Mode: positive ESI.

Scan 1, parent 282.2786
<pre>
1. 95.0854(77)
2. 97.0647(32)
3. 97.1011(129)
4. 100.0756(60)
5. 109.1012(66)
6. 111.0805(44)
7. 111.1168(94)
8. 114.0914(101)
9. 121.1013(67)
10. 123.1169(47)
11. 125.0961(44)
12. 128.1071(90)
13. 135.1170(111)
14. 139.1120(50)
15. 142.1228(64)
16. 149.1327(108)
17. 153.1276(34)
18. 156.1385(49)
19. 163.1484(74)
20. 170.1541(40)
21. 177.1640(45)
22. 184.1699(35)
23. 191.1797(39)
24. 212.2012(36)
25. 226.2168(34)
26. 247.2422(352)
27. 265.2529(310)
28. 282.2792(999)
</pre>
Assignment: Composition C18H36NO+; not identified further. Observed at 573 s.
Peak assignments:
- m/z 95.0854 C7H11+ (loss of C11H25NO)
- m/z 97.0647 C6H9O+ (loss of C12H27N)
- m/z 97.1011 C7H13+ (loss of C11H23NO)
- m/z 100.0756 C5H10NO+ (loss of C13H26)
- m/z 109.1012 C8H13+ (loss of C10H23NO)
- m/z 111.0805 C7H11O+ (loss of C11H25N)
- m/z 111.1168 C8H15+ (loss of C10H21NO)
- m/z 114.0914 C6H12NO+ (loss of C12H24)
- m/z 121.1013 C9H13+ (loss of C9H23NO)
- m/z 123.1169 C9H15+ (loss of C9H21NO)
- m/z 125.0961 C8H13O+ (loss of C10H23N)
- m/z 128.1071 C7H14NO+ (loss of C11H22)
- m/z 135.1170 C10H15+ (loss of C8H21NO)
- m/z 139.1120 C9H15O+ (loss of C9H21N)
- m/z 142.1228 C8H16NO+ (loss of C10H20)
- m/z 149.1327 C11H17+ (loss of C7H19NO)
- m/z 153.1276 C10H17O+ (loss of C8H19N)
- m/z 156.1385 C9H18NO+ (loss of C9H18)
- m/z 170.1541 C10H20NO+ (loss of C8H16)
- m/z 184.1699 C11H22NO+ (loss of C7H14)
- m/z 212.2012 C13H26NO+ (loss of C5H10)
- m/z 226.2168 C14H28NO+ (loss of C4H8)
- m/z 247.2422 C18H31+ (loss of H2O + NH3)
- m/z 265.2529 C18H33O+ (loss of NH3)
- m/z 282.2792 C18H36NO+ (precursor)

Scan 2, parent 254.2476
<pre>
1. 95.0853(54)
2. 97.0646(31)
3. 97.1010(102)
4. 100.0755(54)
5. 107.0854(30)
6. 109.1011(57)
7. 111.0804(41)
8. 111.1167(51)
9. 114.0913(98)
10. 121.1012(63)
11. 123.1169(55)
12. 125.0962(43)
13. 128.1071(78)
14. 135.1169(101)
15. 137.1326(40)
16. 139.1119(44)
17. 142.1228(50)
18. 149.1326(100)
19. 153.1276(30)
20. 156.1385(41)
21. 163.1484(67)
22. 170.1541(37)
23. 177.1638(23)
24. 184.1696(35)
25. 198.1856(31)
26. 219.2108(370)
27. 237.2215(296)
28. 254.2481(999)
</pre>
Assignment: Ion C16H32NO+, likely [M+H]+ of C16H31NO; structure open. Likely class: Fatty Acyls. Observed at 474 s.
Peak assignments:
- m/z 95.0853 C7H11+ (loss of C9H21NO)
- m/z 97.0646 C6H9O+ (loss of C10H23N)
- m/z 97.1010 C7H13+ (loss of C9H19NO)
- m/z 100.0755 C5H10NO+ (loss of C11H22)
- m/z 107.0854 C8H11+ (loss of C8H21NO)
- m/z 109.1011 C8H13+ (loss of C8H19NO)
- m/z 111.0804 C7H11O+ (loss of C9H21N)
- m/z 111.1167 C8H15+ (loss of C8H17NO)
- m/z 114.0913 C6H12NO+ (loss of C10H20)
- m/z 121.1012 C9H13+ (loss of C7H19NO)
- m/z 123.1169 C9H15+ (loss of C7H17NO)
- m/z 125.0962 C8H13O+ (loss of C8H19N)
- m/z 128.1071 C7H14NO+ (loss of C9H18)
- m/z 135.1169 C10H15+ (loss of C6H17NO)
- m/z 137.1326 C10H17+ (loss of C6H15NO)
- m/z 139.1119 C9H15O+ (loss of C7H17N)
- m/z 142.1228 C8H16NO+ (loss of C8H16)
- m/z 153.1276 C10H17O+ (loss of C6H15N)
- m/z 156.1385 C9H18NO+ (loss of C7H14)
- m/z 170.1541 C10H20NO+ (loss of C6H12)
- m/z 177.1638 C13H21+ (loss of C3H11NO)
- m/z 184.1696 C11H22NO+ (loss of C5H10)
- m/z 198.1856 C12H24NO+ (loss of C4H8)
- m/z 219.2108 C16H27+ (loss of H2O + NH3)
- m/z 237.2215 C16H29O+ (loss of NH3)
- m/z 254.2481 C16H32NO+ (precursor)

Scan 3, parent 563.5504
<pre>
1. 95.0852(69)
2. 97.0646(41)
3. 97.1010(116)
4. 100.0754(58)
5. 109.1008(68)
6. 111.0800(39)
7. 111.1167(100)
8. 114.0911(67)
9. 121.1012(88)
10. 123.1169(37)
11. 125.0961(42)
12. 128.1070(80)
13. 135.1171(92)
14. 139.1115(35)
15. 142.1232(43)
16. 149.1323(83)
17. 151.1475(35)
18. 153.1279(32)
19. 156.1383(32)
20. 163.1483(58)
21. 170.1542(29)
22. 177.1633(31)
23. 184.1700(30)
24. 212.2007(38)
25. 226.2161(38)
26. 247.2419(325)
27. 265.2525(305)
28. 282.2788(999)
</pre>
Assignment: Composition C36H71N2O2+; not identified further. Likely class: Fatty Acyls. Observed at 576 s.
Peak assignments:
- m/z 95.0852 C7H11+
- m/z 97.0646 C6H9O+
- m/z 97.1010 C7H13+
- m/z 100.0754 C5H10NO+
- m/z 109.1008 C8H13+
- m/z 111.1167 C8H15+
- m/z 114.0911 C6H12NO+
- m/z 121.1012 C9H13+
- m/z 125.0961 C8H13O+
- m/z 128.1070 C7H14NO+
- m/z 135.1171 C10H15+
- m/z 142.1232 C8H16NO+
- m/z 149.1323 C11H17+
- m/z 163.1483 C12H19+
- m/z 247.2419 C18H31+
- m/z 265.2525 C18H33O+
- m/z 282.2788 C18H36NO+

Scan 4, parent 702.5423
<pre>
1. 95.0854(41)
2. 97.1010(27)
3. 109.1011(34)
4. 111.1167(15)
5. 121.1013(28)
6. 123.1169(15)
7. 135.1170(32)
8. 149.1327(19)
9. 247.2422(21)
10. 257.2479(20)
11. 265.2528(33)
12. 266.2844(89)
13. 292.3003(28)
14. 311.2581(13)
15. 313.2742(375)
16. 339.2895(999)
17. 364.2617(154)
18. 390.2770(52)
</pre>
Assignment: Composition C39H77NO7P+; not identified further. Likely class: Glycerophospholipids. Observed at 1307 s.
Peak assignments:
- m/z 95.0854 C7H11+
- m/z 266.2844 C18H36N+
- m/z 313.2742 C19H37O3+
- m/z 339.2895 C21H39O3+
- m/z 390.2770 C20H41NO4P+

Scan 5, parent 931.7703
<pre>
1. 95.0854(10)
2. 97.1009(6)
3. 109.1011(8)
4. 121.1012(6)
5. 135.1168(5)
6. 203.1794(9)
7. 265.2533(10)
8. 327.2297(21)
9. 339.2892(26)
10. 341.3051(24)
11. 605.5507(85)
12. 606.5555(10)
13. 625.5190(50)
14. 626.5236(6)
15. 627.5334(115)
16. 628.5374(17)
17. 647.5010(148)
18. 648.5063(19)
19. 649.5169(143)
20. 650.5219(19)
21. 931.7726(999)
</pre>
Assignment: Ion C59H104NaO6+, likely [M+Na]+ of C59H104O6; structure open. Observed at 1690 s.
Peak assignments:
- m/z 95.0854 C7H11+
- m/z 109.1011 C8H13+
- m/z 121.1012 C9H13+
- m/z 203.1794 C15H23+
- m/z 265.2533 C18H33O+
- m/z 327.2297 C20H32NaO2+
- m/z 339.2892 C21H39O3+
- m/z 341.3051 C21H41O3+
- m/z 605.5507 C39H73O4+
- m/z 647.5010 C41H68NaO4+
- m/z 931.7726 C59H104NaO6+ (precursor)

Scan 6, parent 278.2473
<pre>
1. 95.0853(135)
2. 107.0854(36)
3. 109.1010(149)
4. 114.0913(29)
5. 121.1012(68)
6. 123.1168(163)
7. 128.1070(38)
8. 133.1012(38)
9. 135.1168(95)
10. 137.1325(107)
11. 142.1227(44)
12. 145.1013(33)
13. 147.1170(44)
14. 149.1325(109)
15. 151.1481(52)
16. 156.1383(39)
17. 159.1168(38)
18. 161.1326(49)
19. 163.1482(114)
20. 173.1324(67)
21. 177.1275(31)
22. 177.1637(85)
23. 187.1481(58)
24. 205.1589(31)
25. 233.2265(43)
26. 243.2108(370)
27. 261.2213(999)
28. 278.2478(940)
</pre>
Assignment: Composition C18H32NO+; not identified further. Observed at 444 s.
Peak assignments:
- m/z 95.0853 C7H11+ (loss of C11H21NO)
- m/z 109.1010 C8H13+ (loss of C10H19NO)
- m/z 121.1012 C9H13+ (loss of C9H19NO)
- m/z 123.1168 C9H15+ (loss of C9H17NO)
- m/z 135.1168 C10H15+ (loss of C8H17NO)
- m/z 137.1325 C10H17+ (loss of C8H15NO)
- m/z 142.1227 C8H16NO+ (loss of C10H16)
- m/z 147.1170 C11H15+ (loss of C7H17NO)
- m/z 149.1325 C11H17+ (loss of C7H15NO)
- m/z 151.1481 C11H19+ (loss of C7H13NO)
- m/z 161.1326 C12H17+ (loss of C6H15NO)
- m/z 163.1482 C12H19+ (loss of C6H13NO)
- m/z 177.1637 C13H21+ (loss of C5H11NO)
- m/z 233.2265 C17H29+ (loss of CH3NO)
- m/z 243.2108 C18H27+ (loss of H2O + NH3)
- m/z 261.2213 C18H29O+ (loss of NH3)
- m/z 278.2478 C18H32NO+ (precursor)

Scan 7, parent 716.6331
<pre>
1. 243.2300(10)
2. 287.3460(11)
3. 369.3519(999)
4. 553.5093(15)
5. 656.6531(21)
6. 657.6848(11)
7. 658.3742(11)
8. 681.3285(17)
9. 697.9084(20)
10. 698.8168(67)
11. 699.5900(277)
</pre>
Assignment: cholesteryl ester; CE 22:5; C49H78O2; [M+NH4]+. Observed at 1709 s.
Peak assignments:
- m/z 369.3519 C27H45+

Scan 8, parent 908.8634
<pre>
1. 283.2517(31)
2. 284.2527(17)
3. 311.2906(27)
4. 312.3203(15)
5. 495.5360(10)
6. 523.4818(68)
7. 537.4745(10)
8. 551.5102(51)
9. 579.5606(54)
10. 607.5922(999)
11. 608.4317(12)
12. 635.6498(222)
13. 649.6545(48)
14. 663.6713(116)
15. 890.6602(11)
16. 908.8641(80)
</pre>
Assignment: Composition C57H114NO6+; not identified further. Likely class: Glycerolipids. Observed at 1833 s.

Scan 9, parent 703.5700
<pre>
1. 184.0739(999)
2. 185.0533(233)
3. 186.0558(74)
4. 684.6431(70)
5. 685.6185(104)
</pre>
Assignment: sphingomyelin; SM 34:1;O2; C39H79N2O6P; [M+H]+. Sum composition; the individual chains are not resolved. Observed at 980 s.
Peak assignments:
- m/z 184.0739 C5H15NO4P+

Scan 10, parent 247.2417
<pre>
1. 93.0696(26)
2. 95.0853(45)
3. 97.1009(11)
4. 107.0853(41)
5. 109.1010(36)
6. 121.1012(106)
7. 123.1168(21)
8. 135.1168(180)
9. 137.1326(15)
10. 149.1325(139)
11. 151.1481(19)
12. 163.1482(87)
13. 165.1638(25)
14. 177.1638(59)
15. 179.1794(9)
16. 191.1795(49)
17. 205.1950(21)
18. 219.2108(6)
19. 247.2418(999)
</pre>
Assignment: Composition C18H31+; not identified further. May be an in-source fragment. Observed at 580 s.
Peak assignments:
- m/z 93.0696 C7H9+ (loss of C11H22)
- m/z 95.0853 C7H11+ (loss of C11H20)
- m/z 97.1009 C7H13+ (loss of C11H18)
- m/z 107.0853 C8H11+ (loss of C10H20)
- m/z 109.1010 C8H13+ (loss of C10H18)
- m/z 121.1012 C9H13+ (loss of C9H18)
- m/z 123.1168 C9H15+ (loss of C9H16)
- m/z 135.1168 C10H15+ (loss of C8H16)
- m/z 137.1326 C10H17+ (loss of C8H14)
- m/z 149.1325 C11H17+ (loss of C7H14)
- m/z 151.1481 C11H19+ (loss of C7H12)
- m/z 163.1482 C12H19+ (loss of C6H12)
- m/z 165.1638 C12H21+ (loss of C6H10)
- m/z 177.1638 C13H21+ (loss of C5H10)
- m/z 179.1794 C13H23+ (loss of C5H8)
- m/z 191.1795 C14H23+ (loss of C4H8)
- m/z 205.1950 C15H25+ (loss of C3H6)
- m/z 247.2418 C18H31+ (precursor)

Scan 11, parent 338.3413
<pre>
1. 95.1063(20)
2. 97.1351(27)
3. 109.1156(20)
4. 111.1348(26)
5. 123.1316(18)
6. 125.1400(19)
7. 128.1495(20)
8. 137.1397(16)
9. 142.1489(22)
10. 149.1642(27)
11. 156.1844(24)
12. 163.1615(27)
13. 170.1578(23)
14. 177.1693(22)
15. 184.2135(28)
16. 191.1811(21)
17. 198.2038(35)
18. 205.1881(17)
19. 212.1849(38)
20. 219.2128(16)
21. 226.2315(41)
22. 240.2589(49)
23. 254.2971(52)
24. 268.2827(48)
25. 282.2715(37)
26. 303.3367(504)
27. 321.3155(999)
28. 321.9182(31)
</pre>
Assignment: Composition C22H44NO+; not identified further. Observed at 837 s.
Peak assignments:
- m/z 321.3155 C22H41O+ (loss of NH3)

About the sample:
Species: Homo sapiens
Mass spectrometer: LTQ Velos ETD
Method: LC-MS/MS lipidomics, positive mode
Material: blood plasma
Study: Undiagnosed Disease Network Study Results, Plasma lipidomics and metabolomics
